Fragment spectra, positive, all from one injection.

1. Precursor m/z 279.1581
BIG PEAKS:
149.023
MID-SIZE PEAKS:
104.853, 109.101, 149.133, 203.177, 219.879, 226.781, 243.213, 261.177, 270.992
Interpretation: Peaks explained: 149.133 C11H17+, 149.023 C8H5O3+, 109.101 C8H13+. Likely formula C16H22O4 ([M+H]+, ion C16H23O4+). It comes off at 72.8 min.
Structure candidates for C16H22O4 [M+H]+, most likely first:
  Dibutyl phthalate, CCCCOC(=O)c1ccccc1C(=O)OCCCC, p=35%
  Octyl hydrogen phthalate, CCCCCCCCOC(=O)c1ccccc1C(=O)O, p=4%
  Diisobutyl phthalate, CC(C)COC(=O)c1ccccc1C(=O)OCC(C)C, p=4%
  not listed, p=57%

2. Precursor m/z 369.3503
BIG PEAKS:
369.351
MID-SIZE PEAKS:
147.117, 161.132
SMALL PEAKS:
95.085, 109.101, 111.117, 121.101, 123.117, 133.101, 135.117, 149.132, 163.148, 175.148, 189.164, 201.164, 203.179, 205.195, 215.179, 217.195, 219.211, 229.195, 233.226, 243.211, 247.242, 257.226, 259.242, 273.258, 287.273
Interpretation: Fragment formulas: 161.132 C12H17+, 147.117 C11H15+, 135.117 C10H15+. The ion is C27H45+. It comes off at 72.8 min.

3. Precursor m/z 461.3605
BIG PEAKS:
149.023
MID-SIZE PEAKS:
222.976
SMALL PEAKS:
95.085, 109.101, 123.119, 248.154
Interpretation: Fragments: 149.023 C8H5O3+, 109.101 C8H13+, 95.085 C7H11+. The ion is C29H49O4+. It comes off at 72.9 min.

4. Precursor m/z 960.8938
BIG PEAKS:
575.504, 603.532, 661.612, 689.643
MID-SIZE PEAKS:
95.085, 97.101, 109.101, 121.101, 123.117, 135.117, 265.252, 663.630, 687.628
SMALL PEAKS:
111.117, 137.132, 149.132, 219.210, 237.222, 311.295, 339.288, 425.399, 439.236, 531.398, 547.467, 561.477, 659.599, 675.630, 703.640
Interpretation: Main product ions: 689.643 C45H85O4+, 661.612 C43H81O4+. Lipid: TG 58:2 (C61H114O6, [M+NH4]+). It comes off at 73.3 min.

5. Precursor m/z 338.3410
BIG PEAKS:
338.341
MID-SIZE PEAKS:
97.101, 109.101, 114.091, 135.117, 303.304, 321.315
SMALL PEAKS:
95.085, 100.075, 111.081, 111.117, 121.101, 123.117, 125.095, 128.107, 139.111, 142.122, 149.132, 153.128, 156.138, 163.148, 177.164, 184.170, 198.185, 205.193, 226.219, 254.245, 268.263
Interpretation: Likely formula C22H43NO ([M+H]+, ion C22H44NO+). It comes off at 74.6 min.

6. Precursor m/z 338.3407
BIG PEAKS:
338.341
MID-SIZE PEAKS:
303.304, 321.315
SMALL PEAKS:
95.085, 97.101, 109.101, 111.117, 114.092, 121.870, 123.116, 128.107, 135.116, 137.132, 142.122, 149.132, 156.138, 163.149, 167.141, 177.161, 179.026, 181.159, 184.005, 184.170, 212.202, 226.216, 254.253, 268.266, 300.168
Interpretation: Fragments: 321.315 C22H41O+, 303.304 C22H39+, 149.132 C11H17+, 135.116 C10H15+, 128.107 C7H14NO+, 97.101 C7H13+. Likely formula C22H43NO ([M+H]+, ion C22H44NO+). It comes off at 76.4 min.

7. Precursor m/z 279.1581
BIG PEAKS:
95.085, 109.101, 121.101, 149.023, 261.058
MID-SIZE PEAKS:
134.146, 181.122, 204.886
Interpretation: Main product ions: 149.023 C8H5O3+, 109.101 C8H13+. Likely formula C16H22O4 ([M+H]+, ion C16H23O4+). Likely class: Benzene and substituted derivatives. It comes off at 81.0 min.
Structure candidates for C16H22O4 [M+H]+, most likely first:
  Dibutyl phthalate, CCCCOC(=O)c1ccccc1C(=O)OCCCC, p=35%
  Octyl hydrogen phthalate, CCCCCCCCOC(=O)c1ccccc1C(=O)O, p=3%
  not listed, p=62%

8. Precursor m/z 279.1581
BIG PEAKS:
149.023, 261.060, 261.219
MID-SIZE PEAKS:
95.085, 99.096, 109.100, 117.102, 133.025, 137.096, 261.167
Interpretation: Peaks explained: 149.023 C8H5O3+, 137.096 C9H13O+, 95.085 C7H11+. Likely formula C16H22O4 ([M+H]+, ion C16H23O4+). It comes off at 88.2 min.
Structure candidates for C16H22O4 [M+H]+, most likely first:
  Dibutyl phthalate, CCCCOC(=O)c1ccccc1C(=O)OCCCC, p=30%
  Octyl hydrogen phthalate, CCCCCCCCOC(=O)c1ccccc1C(=O)O, p=4%
  not listed, p=66%

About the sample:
Species: Papio anubis
Mass spectrometer: LTQ Orbitrap Velos (Thermo Scientific)
This injection: material: fetal cardiac tissue
Dataset: MetaboLights MTBLS426 - GNPS Sexual dimorphism in the fetal cardiac response to maternal nutrient restriction.
